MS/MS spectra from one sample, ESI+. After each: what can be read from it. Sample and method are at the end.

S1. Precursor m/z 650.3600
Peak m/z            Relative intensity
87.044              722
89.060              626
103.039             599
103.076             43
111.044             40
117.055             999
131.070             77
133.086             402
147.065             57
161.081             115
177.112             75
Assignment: Likely formula C27H52O16 ([M+NH4]+, ion C27H56NO16+). Class: Carboxylic acids and derivatives. Estimated probability 0.95. Retention time: 5.4 min.
Assigned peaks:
177.112 C8H17O4+
161.081 C7H13O4+
147.065 C6H11O4+
133.086 C6H13O3+
131.070 C6H11O3+
117.055 C5H9O3+
111.044 C6H7O2+
103.076 C5H11O2+
103.039 C4H7O3+
89.060 C4H9O2+
87.044 C4H7O2+
Structure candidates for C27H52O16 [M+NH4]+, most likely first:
COC(=O)COCCOCCOCCOCCOCCOCCOCCOCCOCCOCCOCCOCC(=O)O (0.30)
none of these (0.70)

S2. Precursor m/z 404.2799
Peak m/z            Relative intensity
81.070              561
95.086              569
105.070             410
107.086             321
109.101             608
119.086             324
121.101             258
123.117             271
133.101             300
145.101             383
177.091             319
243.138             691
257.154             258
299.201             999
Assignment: Ion formula C24H38NO4+; adduct and structure open. Estimated probability 1.00. Retention time: 10.6 min.
Assigned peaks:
299.201 C20H27O2+
257.154 C17H21O2+
243.138 C16H19O2+
177.091 C11H13O2+
145.101 C11H13+
133.101 C10H13+
123.117 C9H15+
121.101 C9H13+
119.086 C9H11+
109.101 C8H13+
107.086 C8H11+
105.070 C8H9+
95.086 C7H11+
81.070 C6H9+

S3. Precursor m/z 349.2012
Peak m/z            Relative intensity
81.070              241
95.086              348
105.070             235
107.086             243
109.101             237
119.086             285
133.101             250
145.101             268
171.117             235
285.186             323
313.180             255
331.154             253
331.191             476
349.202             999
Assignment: Level 3: related to the [M+H]+ ion of 3,8,12,16-tetramethyl-7,18-dioxatricyclo[13.3.0.06,8]octadeca-2,11,15-trien-17-one, CC1=CCCC2(C)OC2CCC(C)=CC2OC(=O)C(C)=C2CC1, with +O2 (+31.9898 Da). Formula C20H28O5, [M+H]+. The link is tentative. Retention time: 8.0 min.
Assigned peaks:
349.202 C20H29O5+ (precursor)
331.191 C20H27O4+
313.180 C20H25O3+
285.186 C19H25O2+
171.117 C13H15+
145.101 C11H13+
133.101 C10H13+
119.086 C9H11+
109.101 C8H13+
107.086 C8H11+
105.070 C8H9+
95.086 C7H11+
81.070 C6H9+

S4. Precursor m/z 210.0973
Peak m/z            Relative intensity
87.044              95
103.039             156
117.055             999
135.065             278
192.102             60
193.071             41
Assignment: Likely formula C7H12O6 ([M+NH4]+, ion C7H16NO6+). Estimated probability 0.96. Retention time: 2.3 min.
Assigned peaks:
193.071 C7H13O6+
135.065 C5H11O4+
117.055 C5H9O3+
103.039 C4H7O3+
87.044 C4H7O2+

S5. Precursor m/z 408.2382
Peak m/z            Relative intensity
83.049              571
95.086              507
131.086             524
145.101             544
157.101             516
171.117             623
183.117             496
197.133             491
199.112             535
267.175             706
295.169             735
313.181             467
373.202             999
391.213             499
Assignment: Not annotated. Retention time: 8.4 min.

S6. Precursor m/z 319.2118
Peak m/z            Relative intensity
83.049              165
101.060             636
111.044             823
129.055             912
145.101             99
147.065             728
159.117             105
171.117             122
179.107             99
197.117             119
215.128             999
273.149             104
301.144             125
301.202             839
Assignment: Likely formula C16H30O6 ([M+H]+, ion C16H31O6+). Class: Fatty Acyls. Estimated probability 0.96. Retention time: 7.5 min.
Assigned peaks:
301.202 C16H29O5+
215.128 C11H19O4+
171.117 C13H15+
159.117 C12H15+
147.065 C6H11O4+
145.101 C11H13+
129.055 C6H9O3+
111.044 C6H7O2+
101.060 C5H9O2+
83.049 C5H7O+
Structure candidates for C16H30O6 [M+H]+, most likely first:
bis(3-hydroxy-2,2-dimethylpropyl) hexanedioate, CC(C)(CO)COC(=O)CCCCC(=O)OCC(C)(C)CO (0.21)
bis(5-hydroxypentyl) hexanedioate, O=C(CCCCC(=O)OCCCCCO)OCCCCCO (0.05)
none of these (0.74)

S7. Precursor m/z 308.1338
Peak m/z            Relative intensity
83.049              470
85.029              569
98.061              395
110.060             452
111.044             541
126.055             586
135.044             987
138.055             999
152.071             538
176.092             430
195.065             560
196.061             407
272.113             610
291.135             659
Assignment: Likely formula C12H21NO8 ([M+H]+, ion C12H22NO8+). Class: Organooxygen compounds. Estimated probability 0.94. Retention time: 1.0 min.
Assigned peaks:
272.113 C12H18NO6+
196.061 C9H10NO4+
195.065 C10H11O4+
176.092 C7H14NO4+
152.071 C8H10NO2+
138.055 C7H8NO2+
135.044 C8H7O2+
126.055 C6H8NO2+
111.044 C6H7O2+
110.060 C6H8NO+
98.061 C5H8NO+
85.029 C4H5O2+
83.049 C5H7O+

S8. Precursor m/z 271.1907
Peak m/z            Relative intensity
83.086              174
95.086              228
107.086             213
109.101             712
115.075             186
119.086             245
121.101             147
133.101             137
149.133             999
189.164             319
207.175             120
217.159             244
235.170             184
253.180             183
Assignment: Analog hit: Verrucarol | CC1=CC2OC3CC(O)C(C)(C2(CO)CC1)C31CO1 | [M+H]+ | delta +4.0313 | +H4. Ion C15H27O4+, neutral C15H26O4. Treat the relationship as a lead only. Retention time: 7.8 min.
Assigned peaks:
253.180 C15H25O3+
235.170 C15H23O2+
217.159 C15H21O+
207.175 C14H23O+
189.164 C14H21+
149.133 C11H17+
133.101 C10H13+
121.101 C9H13+
119.086 C9H11+
109.101 C8H13+
107.086 C8H11+
95.086 C7H11+
83.086 C6H11+

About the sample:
Source given for the study: environmental samples
Instrument: Q Exactive
Study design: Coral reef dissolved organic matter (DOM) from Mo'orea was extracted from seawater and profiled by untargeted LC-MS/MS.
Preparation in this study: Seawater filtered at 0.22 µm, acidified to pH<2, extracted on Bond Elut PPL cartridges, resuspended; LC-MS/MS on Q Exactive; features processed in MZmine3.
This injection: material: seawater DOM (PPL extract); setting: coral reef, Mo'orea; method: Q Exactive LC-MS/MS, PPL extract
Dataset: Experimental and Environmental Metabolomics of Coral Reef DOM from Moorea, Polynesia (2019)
